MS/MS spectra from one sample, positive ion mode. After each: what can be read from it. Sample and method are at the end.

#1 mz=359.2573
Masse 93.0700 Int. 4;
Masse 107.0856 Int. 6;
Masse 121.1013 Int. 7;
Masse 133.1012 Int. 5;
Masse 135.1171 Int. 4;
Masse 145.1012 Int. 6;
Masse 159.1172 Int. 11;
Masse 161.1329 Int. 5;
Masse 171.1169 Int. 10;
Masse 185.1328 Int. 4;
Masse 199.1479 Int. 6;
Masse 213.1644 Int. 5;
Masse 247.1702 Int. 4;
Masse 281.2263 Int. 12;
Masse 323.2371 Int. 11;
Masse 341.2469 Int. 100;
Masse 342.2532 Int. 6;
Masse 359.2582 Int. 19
The ion is C23H35O3+. Elutes at 4.6 min.
Assigned peaks: 93.0700 = C7H9+ | 107.0856 = C8H11+ | 121.1013 = C9H13+ | 133.1012 = C10H13+ | 135.1171 = C10H15+ | 145.1012 = C11H13+ | 159.1172 = C12H15+ | 161.1329 = C12H17+ | 171.1169 = C13H15+ | 185.1328 = C14H17+ | 199.1479 = C15H19+ | 213.1644 = C16H21+ | 281.2263 = C21H29+ | 323.2371 = C23H31O+ | 341.2469 = C23H33O2+ | 359.2582 = C23H35O3+ (precursor)

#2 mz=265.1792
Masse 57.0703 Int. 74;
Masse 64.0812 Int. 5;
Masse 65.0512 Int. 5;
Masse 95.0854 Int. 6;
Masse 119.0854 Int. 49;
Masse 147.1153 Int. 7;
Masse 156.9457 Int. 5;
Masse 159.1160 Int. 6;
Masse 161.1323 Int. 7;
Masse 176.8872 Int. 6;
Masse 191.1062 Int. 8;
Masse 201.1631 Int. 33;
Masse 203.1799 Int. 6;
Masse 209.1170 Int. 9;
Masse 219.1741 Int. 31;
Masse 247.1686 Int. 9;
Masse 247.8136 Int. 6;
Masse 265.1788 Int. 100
The ion is C16H25O3+. Elutes at 5.6 min.
Assigned peaks: 57.0703 = C4H9+ | 95.0854 = C7H11+ | 119.0854 = C9H11+ | 159.1160 = C12H15+ | 161.1323 = C12H17+ | 191.1062 = C12H15O2+ | 201.1631 = C15H21+ | 203.1799 = C15H23+ | 209.1170 = C12H17O3+ | 219.1741 = C15H23O+ | 247.1686 = C16H23O2+ | 265.1788 = C16H25O3+ (precursor)

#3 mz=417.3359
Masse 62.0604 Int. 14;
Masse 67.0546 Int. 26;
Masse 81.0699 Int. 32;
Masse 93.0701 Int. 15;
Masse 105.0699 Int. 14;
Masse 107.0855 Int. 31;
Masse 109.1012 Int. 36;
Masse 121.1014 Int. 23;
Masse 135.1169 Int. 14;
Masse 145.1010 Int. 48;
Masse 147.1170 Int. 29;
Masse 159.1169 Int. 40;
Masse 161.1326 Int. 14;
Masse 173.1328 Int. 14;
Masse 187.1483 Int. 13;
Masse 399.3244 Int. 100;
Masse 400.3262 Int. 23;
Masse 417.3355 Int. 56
The ion is C27H45O3+. Class: Steroids and steroid derivatives. Elutes at 5.0 min.
Assigned peaks: 67.0546 = C5H7+ | 81.0699 = C6H9+ | 93.0701 = C7H9+ | 105.0699 = C8H9+ | 107.0855 = C8H11+ | 109.1012 = C8H13+ | 121.1014 = C9H13+ | 135.1169 = C10H15+ | 145.1010 = C11H13+ | 147.1170 = C11H15+ | 159.1169 = C12H15+ | 161.1326 = C12H17+ | 173.1328 = C13H17+ | 187.1483 = C14H19+ | 399.3244 = C27H43O2+ | 417.3355 = C27H45O3+ (precursor)

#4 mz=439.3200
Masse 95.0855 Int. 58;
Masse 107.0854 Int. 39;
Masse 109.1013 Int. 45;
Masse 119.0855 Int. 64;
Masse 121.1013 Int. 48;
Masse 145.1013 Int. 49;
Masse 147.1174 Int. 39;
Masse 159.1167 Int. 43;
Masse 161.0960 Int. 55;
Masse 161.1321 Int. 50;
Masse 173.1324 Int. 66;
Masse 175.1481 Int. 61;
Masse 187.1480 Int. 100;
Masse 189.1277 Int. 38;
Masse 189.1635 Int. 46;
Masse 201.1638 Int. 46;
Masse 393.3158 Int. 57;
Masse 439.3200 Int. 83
The ion is C29H43O3+. Elutes at 5.0 min.
Assigned peaks: 95.0855 = C7H11+ | 107.0854 = C8H11+ | 109.1013 = C8H13+ | 119.0855 = C9H11+ | 121.1013 = C9H13+ | 145.1013 = C11H13+ | 147.1174 = C11H15+ | 159.1167 = C12H15+ | 161.0960 = C11H13O+ | 161.1321 = C12H17+ | 173.1324 = C13H17+ | 175.1481 = C13H19+ | 187.1480 = C14H19+ | 189.1277 = C13H17O+ | 189.1635 = C14H21+ | 201.1638 = C15H21+ | 393.3158 = C28H41O+ | 439.3200 = C29H43O3+ (precursor)

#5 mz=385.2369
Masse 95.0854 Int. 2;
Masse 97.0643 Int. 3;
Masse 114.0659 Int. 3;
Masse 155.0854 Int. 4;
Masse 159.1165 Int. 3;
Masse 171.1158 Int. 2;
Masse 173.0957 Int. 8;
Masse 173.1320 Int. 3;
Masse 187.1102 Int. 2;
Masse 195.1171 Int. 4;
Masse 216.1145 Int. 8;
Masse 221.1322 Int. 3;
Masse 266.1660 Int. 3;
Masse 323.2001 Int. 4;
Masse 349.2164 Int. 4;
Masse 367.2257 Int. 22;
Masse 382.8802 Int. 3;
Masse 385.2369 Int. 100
The ion is C24H33O4+. Elutes at 4.9 min.
Assigned peaks: 95.0854 = C7H11+ | 97.0643 = C6H9O+ | 155.0854 = C12H11+ | 159.1165 = C12H15+ | 171.1158 = C13H15+ | 173.0957 = C12H13O+ | 173.1320 = C13H17+ | 195.1171 = C15H15+ | 216.1145 = C14H16O2+• | 221.1322 = C17H17+ | 266.1660 = C19H22O+• | 323.2001 = C22H27O2+ | 349.2164 = C24H29O2+ | 367.2257 = C24H31O3+ | 385.2369 = C24H33O4+ (precursor)

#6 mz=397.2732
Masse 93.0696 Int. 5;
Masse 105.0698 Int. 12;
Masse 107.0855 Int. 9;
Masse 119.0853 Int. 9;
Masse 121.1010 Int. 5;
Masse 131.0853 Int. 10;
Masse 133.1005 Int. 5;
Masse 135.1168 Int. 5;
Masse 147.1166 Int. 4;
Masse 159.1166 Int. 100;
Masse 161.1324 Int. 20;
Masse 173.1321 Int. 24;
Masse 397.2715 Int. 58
Tentative composition C26H37O3+. Elutes at 4.8 min.
Assigned peaks: 93.0696 = C7H9+ | 105.0698 = C8H9+ | 107.0855 = C8H11+ | 119.0853 = C9H11+ | 121.1010 = C9H13+ | 131.0853 = C10H11+ | 133.1005 = C10H13+ | 135.1168 = C10H15+ | 147.1166 = C11H15+ | 159.1166 = C12H15+ | 161.1324 = C12H17+ | 173.1321 = C13H17+ | 397.2715 = C26H37O3+ (precursor)

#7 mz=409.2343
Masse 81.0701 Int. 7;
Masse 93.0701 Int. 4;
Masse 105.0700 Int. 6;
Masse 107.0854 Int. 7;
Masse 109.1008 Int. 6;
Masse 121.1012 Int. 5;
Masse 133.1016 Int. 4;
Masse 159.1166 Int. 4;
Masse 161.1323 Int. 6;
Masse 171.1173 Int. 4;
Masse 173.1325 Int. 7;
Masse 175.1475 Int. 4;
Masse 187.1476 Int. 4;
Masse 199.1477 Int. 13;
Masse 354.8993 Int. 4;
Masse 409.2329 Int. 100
The ion is C24H34NaO4+. This ion alone may not settle the call. Elutes at 4.8 min.
Assigned peaks: 81.0701 = C6H9+ | 93.0701 = C7H9+ | 105.0700 = C8H9+ | 107.0854 = C8H11+ | 109.1008 = C8H13+ | 121.1012 = C9H13+ | 133.1016 = C10H13+ | 159.1166 = C12H15+ | 161.1323 = C12H17+ | 171.1173 = C13H15+ | 173.1325 = C13H17+ | 175.1475 = C13H19+ | 187.1476 = C14H19+ | 199.1477 = C15H19+ | 409.2329 = C24H34NaO4+ (precursor)

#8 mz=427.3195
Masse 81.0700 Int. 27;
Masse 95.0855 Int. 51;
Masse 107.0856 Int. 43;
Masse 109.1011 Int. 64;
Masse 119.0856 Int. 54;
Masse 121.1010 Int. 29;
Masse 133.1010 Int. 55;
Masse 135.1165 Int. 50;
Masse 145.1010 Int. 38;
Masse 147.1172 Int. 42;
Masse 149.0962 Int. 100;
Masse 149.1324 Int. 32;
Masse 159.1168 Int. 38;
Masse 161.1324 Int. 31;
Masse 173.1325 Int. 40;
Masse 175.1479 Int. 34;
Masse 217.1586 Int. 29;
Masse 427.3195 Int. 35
Level 3: related to the [M+H]+ ion of Enoxolone, CC1(C(=O)O)CCC2(C)CCC3(C)C(=C2C1)CC(=O)C1C2(C)CCC(O)C(C)(C)C2CCC13C, with -C2H4O (-44.0262 Da). Likely C28H42O3, observed as [M+H]+. Treat the relationship as a lead only. Elutes at 5.3 min.
Assigned peaks: 81.0700 = C6H9+ | 95.0855 = C7H11+ | 107.0856 = C8H11+ | 109.1011 = C8H13+ | 119.0856 = C9H11+ | 121.1010 = C9H13+ | 133.1010 = C10H13+ | 135.1165 = C10H15+ | 145.1010 = C11H13+ | 147.1172 = C11H15+ | 149.0962 = C10H13O+ | 149.1324 = C11H17+ | 159.1168 = C12H15+ | 161.1324 = C12H17+ | 173.1325 = C13H17+ | 175.1479 = C13H19+ | 217.1586 = C15H21O+ | 427.3195 = C28H43O3+ (precursor)

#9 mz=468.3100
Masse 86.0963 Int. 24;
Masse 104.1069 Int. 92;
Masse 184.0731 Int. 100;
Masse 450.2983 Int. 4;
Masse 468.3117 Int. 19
The ion is C22H47NO7P+. Class: Glycerophospholipids. Elutes at 5.6 min.
Assigned peaks: 86.0963 = C5H12N+ | 104.1069 = C5H14NO+ | 184.0731 = C5H15NO4P+ | 450.2983 = C22H45NO6P+ | 468.3117 = C22H47NO7P+ (precursor)

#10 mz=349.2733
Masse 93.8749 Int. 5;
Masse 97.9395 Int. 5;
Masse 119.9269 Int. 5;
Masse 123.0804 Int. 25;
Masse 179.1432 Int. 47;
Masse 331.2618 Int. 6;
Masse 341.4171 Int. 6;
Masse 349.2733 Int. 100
The ion is C22H37O3+. Elutes at 7.0 min.
Assigned peaks: 123.0804 = C8H11O+ | 179.1432 = C12H19O+ | 331.2618 = C22H35O2+ | 349.2733 = C22H37O3+ (precursor)

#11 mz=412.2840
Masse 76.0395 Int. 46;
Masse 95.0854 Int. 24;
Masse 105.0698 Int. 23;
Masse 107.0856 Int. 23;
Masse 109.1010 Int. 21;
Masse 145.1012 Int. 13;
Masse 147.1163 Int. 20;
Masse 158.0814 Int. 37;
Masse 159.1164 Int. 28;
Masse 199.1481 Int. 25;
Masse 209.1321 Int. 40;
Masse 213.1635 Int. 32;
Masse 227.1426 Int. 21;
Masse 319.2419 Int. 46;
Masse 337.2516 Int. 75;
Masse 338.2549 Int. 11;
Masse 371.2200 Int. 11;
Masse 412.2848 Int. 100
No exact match. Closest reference: Glycoursodeoxycholic acid, CC(CCC(=O)NCC(=O)O)C1CCC2C3C(O)CC4CC(O)CCC4(C)C3CCC12C ([M+H-2H2O]+ 414.3003), shifted by -2.0157 (-H2). Ion formula C26H38NO3+. The formula is firmer than the structure. Elutes at 4.5 min.
Assigned peaks: 76.0395 = C2H6NO2+ | 95.0854 = C7H11+ | 105.0698 = C8H9+ | 107.0856 = C8H11+ | 109.1010 = C8H13+ | 145.1012 = C11H13+ | 147.1163 = C11H15+ | 158.0814 = C7H12NO3+ | 159.1164 = C12H15+ | 199.1481 = C15H19+ | 209.1321 = C16H17+ | 213.1635 = C16H21+ | 227.1426 = C16H19O+ | 319.2419 = C24H31+ | 337.2516 = C24H33O+ | 412.2848 = C26H38NO3+ (precursor)

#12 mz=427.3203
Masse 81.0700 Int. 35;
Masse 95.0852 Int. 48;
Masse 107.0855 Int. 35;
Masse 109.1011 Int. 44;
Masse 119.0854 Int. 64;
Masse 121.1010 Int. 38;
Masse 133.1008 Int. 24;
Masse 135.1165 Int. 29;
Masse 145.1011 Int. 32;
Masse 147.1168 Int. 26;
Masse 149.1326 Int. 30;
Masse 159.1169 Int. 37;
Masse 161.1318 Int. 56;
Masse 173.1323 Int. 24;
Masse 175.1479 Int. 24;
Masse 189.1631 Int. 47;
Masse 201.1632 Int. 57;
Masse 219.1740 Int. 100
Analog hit: Obeticholic acid | CCC1C(O)C2C3CCC(C(C)CCC(=O)O)C3(C)CCC2C2(C)CCC(O)CC12 | [M+H-2H2O]+ | delta +42.0106 | +C2H2O. Ion formula C28H43O3+. Treat the relationship as a lead only. Elutes at 5.9 min.
Assigned peaks: 81.0700 = C6H9+ | 95.0852 = C7H11+ | 107.0855 = C8H11+ | 109.1011 = C8H13+ | 119.0854 = C9H11+ | 121.1010 = C9H13+ | 133.1008 = C10H13+ | 135.1165 = C10H15+ | 145.1011 = C11H13+ | 147.1168 = C11H15+ | 149.1326 = C11H17+ | 159.1169 = C12H15+ | 161.1318 = C12H17+ | 173.1323 = C13H17+ | 175.1479 = C13H19+ | 189.1631 = C14H21+ | 201.1632 = C15H21+ | 219.1740 = C15H23O+

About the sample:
Source: Rattus
Acquired on: Q Exactive
Study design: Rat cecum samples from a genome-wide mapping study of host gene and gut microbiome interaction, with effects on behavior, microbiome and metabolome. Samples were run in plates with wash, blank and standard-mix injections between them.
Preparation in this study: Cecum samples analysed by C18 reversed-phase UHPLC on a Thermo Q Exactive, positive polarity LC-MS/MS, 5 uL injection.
Material: cecum
Method: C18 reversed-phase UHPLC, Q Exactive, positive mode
Project: SEED - Rat Cecum
